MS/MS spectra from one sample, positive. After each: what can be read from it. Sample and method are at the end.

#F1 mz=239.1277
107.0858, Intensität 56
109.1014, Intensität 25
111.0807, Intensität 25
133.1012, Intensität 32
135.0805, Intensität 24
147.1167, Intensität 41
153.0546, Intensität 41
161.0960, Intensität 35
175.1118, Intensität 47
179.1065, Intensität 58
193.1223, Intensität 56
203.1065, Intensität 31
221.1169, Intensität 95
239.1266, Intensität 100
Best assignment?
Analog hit: artemisinin | CC1CCC2C(C)C(=O)OC3OC4(C)CCC1C32OO4 | [M+H-H2O]+ | delta -26.0157 | -C2H2. That gives C13H19O4+. Treat the relationship as a lead only. RT 5.0 min.

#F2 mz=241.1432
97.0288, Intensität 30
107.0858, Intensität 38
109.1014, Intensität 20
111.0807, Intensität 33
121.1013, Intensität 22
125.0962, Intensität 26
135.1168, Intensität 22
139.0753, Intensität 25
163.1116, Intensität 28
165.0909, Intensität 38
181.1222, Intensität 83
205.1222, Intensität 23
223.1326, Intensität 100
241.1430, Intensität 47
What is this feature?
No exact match. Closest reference: 2-((1S)-1-Hydroxypentyl)-4-methoxy-2,3-dihydropyran-6-one, CCCCC(O)C1CC(OC)=CC(=O)O1 ([M+H]+ 215.1278), shifted by +26.0157 (+C2H2). Ion C13H21O4+, neutral C13H20O4. Treat the relationship as a lead only. RT 5.0 min.

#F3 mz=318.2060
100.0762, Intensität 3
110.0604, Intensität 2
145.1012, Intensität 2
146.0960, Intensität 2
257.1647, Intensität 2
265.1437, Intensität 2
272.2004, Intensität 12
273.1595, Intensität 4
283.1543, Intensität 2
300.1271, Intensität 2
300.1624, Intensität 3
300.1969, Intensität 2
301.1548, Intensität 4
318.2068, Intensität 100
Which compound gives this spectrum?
Ion formula C19H28NO3+; adduct and structure open. RT 5.0 min.

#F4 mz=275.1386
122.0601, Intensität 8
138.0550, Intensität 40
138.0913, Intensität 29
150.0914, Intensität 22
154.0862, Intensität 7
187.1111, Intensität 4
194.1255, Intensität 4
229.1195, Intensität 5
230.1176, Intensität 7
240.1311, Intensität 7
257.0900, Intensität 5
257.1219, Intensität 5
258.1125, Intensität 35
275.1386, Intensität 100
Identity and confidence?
Ion C15H19N2O3+, likely [M+H]+ of C15H18N2O3; structure open. RT 5.0 min.

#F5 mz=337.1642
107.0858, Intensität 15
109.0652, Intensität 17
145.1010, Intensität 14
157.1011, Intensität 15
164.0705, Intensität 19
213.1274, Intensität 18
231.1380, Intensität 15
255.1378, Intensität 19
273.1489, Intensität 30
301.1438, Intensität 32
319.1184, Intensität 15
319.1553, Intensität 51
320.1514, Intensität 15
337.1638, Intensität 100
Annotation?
Ion C18H25O6+, likely [M+H]+ of C18H24O6; structure open. RT 5.1 min.

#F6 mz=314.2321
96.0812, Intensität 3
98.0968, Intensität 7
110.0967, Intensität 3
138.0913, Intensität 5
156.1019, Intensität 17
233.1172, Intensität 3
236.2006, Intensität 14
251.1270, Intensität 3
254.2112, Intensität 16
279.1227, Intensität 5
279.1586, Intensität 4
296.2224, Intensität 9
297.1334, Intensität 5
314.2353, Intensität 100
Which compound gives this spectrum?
No annotation. RT 5.1 min.

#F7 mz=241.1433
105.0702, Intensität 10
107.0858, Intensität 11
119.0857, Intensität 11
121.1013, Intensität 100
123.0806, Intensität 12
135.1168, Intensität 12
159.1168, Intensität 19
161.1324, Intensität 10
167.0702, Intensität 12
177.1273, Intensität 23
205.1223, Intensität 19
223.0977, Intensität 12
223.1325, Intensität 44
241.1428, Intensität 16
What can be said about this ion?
Ion C13H21O4+, likely [M+H]+ of C13H20O4; structure open. RT 5.1 min.

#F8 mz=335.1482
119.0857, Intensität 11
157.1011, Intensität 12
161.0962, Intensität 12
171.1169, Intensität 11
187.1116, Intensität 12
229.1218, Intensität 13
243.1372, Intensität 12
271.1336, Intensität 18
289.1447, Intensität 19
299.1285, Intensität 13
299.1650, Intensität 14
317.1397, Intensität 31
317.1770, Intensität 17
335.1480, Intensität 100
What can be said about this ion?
Ion C18H23O6+, likely [M+H]+ of C18H22O6; structure open. RT 5.1 min.

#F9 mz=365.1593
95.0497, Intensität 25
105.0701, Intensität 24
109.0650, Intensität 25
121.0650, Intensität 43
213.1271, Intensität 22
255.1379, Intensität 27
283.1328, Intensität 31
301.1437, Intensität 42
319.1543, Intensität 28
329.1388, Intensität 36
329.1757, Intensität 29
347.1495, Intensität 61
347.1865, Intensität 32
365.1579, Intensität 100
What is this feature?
Unknown. RT 5.1 min.

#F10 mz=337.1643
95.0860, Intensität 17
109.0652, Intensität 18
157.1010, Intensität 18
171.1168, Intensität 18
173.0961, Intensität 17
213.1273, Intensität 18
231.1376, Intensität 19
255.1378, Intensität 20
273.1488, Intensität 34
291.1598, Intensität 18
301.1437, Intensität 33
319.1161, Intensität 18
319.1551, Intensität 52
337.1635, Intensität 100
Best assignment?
Ion C18H25O6+, likely [M+H]+ of C18H24O6; structure open. RT 5.1 min.

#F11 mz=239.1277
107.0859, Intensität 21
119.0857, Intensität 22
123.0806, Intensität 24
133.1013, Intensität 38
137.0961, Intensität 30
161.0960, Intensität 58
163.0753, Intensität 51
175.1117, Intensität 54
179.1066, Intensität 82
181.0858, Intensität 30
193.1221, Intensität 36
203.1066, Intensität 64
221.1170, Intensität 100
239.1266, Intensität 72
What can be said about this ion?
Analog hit: artemisinin | CC1CCC2C(C)C(=O)OC3OC4(C)CCC1C32OO4 | [M+H-H2O]+ | delta -26.0157 | -C2H2. Ion formula C13H19O4+. Treat the relationship as a lead only. RT 5.2 min.

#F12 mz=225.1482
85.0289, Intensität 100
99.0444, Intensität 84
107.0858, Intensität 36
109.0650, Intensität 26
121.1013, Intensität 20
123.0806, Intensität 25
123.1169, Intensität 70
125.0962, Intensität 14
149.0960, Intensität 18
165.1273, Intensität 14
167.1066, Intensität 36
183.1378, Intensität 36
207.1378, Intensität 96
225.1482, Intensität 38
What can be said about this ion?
Ion formula C13H21O3+; adduct and structure open. RT 5.2 min.

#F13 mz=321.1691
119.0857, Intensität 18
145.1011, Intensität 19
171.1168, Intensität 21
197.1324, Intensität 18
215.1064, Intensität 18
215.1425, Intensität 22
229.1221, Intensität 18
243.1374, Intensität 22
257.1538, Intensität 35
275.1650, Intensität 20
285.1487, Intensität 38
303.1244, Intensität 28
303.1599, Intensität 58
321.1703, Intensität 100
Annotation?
Ion C18H25O5+, likely [M+H]+ of C18H24O5; structure open. RT 5.2 min.

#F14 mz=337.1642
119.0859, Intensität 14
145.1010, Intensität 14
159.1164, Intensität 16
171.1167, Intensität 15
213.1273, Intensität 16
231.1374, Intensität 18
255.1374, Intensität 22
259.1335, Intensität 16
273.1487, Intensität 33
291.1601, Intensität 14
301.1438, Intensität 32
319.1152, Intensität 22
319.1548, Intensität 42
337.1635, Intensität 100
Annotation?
Ion C18H25O6+, likely [M+H]+ of C18H24O6; structure open. RT 5.2 min.

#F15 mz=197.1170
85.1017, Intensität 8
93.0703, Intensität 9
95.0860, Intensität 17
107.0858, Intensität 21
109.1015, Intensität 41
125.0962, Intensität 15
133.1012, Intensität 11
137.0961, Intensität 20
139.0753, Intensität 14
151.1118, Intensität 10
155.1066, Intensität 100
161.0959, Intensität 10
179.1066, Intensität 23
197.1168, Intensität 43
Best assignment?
Ion formula C11H17O3+; adduct and structure open. RT 5.3 min.

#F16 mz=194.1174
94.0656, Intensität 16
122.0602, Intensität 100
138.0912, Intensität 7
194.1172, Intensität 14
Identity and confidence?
Ion formula C11H16NO2+; adduct and structure open. RT 5.3 min.

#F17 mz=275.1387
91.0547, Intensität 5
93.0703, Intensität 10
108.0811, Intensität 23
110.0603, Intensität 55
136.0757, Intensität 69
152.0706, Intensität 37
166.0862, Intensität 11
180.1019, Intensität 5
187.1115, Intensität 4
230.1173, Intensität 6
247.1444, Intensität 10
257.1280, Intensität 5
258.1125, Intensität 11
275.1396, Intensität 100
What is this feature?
Ion formula C15H19N2O3+; adduct and structure open. RT 5.3 min.

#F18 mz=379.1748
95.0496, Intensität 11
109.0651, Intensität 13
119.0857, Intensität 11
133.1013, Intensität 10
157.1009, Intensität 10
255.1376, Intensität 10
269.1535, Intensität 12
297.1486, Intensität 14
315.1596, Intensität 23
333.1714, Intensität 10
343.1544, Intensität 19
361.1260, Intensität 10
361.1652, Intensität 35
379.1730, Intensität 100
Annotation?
Unassigned. RT 5.3 min.

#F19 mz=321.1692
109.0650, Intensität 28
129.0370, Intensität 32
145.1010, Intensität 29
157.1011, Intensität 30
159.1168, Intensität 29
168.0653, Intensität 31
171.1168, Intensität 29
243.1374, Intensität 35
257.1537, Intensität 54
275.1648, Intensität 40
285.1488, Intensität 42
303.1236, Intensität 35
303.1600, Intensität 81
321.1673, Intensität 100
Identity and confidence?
Unassigned. RT 5.4 min.

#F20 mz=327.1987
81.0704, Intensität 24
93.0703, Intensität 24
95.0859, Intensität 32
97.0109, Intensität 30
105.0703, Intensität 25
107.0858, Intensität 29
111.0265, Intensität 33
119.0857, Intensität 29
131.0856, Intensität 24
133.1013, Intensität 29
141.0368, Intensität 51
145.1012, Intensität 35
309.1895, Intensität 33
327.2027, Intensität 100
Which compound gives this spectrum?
Not annotated. RT 5.4 min.

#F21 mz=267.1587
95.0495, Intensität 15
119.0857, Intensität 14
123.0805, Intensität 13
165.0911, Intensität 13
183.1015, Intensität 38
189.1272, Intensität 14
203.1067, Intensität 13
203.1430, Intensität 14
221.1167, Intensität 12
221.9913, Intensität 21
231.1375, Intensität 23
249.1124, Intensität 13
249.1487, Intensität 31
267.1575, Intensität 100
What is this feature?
No annotation. RT 5.4 min.

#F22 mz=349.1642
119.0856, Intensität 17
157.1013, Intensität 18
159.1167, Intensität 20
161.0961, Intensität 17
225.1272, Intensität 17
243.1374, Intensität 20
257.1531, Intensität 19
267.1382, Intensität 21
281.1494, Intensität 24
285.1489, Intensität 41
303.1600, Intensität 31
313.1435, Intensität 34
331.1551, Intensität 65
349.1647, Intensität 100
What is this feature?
Ion C19H25O6+, likely [M+H]+ of C19H24O6; structure open. RT 5.4 min.

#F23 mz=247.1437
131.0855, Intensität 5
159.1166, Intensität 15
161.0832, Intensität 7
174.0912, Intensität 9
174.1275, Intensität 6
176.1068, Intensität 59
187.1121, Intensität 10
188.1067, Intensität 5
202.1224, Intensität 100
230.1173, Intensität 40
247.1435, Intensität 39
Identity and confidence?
Ion formula C14H19N2O2+; adduct and structure open. RT 5.5 min.

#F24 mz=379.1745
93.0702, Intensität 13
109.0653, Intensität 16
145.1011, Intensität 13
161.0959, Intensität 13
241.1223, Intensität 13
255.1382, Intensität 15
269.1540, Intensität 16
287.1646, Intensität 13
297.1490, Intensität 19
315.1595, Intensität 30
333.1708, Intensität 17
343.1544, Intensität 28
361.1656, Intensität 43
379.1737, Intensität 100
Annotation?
Ion C20H27O7+, likely [M+H]+ of C20H26O7; structure open. RT 5.5 min.

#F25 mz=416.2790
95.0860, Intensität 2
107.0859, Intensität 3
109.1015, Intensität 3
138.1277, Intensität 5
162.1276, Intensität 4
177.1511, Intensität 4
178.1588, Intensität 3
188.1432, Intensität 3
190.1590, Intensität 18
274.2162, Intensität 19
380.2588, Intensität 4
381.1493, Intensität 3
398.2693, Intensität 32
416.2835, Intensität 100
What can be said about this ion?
Not annotated. RT 5.5 min.

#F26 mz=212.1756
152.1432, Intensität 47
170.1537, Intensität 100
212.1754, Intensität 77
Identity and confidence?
Ion C11H22N3O+, likely [M+H]+ of C11H21N3O; structure open. RT 5.5 min.

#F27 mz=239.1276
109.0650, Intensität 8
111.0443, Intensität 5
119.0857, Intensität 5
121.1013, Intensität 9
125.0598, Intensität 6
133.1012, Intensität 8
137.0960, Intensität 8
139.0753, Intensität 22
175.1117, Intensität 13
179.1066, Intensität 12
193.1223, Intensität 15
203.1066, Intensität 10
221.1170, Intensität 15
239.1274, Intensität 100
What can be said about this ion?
Ion C13H19O4+, likely [M+H]+ of C13H18O4; structure open. RT 5.5 min.

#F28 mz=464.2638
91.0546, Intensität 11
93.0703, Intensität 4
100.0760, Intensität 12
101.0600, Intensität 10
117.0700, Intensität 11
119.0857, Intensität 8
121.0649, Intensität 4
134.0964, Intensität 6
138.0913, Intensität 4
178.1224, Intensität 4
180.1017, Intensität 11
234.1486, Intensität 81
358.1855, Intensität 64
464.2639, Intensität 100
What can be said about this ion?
Ion formula C25H38NO7+; adduct and structure open. RT 5.6 min.

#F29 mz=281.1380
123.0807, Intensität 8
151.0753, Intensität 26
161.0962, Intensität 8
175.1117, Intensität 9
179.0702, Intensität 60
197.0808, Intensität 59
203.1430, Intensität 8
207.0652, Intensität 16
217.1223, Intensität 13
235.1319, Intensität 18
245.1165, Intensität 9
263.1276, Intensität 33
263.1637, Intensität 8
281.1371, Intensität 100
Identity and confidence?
No annotation. RT 5.6 min.

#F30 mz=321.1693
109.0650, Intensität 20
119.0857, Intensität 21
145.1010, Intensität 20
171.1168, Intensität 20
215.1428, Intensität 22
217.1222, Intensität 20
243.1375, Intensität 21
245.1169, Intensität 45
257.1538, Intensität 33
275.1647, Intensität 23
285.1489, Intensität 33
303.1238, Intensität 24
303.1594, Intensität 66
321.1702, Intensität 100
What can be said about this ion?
Ion formula C18H25O5+; adduct and structure open. RT 5.6 min.

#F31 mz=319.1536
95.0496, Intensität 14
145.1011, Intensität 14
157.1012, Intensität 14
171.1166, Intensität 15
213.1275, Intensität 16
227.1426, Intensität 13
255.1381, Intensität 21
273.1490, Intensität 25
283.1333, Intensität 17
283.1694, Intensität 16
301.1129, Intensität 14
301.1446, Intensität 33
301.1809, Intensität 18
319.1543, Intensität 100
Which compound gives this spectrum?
Ion formula C18H23O5+; adduct and structure open. RT 5.6 min.

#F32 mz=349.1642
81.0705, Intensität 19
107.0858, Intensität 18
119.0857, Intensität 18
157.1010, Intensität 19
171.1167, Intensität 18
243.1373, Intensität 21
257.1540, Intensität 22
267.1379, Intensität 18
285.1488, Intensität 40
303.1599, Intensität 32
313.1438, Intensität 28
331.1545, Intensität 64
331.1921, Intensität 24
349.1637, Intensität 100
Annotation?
Ion C19H25O6+, likely [M+H]+ of C19H24O6; structure open. RT 5.6 min.

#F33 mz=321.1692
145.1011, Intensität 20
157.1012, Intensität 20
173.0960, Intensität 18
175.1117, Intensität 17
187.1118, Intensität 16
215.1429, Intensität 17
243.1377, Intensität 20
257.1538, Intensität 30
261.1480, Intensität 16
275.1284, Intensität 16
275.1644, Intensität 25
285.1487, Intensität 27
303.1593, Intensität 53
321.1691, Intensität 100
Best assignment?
Ion formula C18H25O5+; adduct and structure open. RT 5.7 min.

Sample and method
Source given for the study: environmental samples
Instrument: Q Exactive
Sample: time: 20 h; storage ph: 7; treatment: xenobiotic mix spike; material: seawater extracted on PPL resin; dose: 1 ng; setting: coastal seawater pier
Project: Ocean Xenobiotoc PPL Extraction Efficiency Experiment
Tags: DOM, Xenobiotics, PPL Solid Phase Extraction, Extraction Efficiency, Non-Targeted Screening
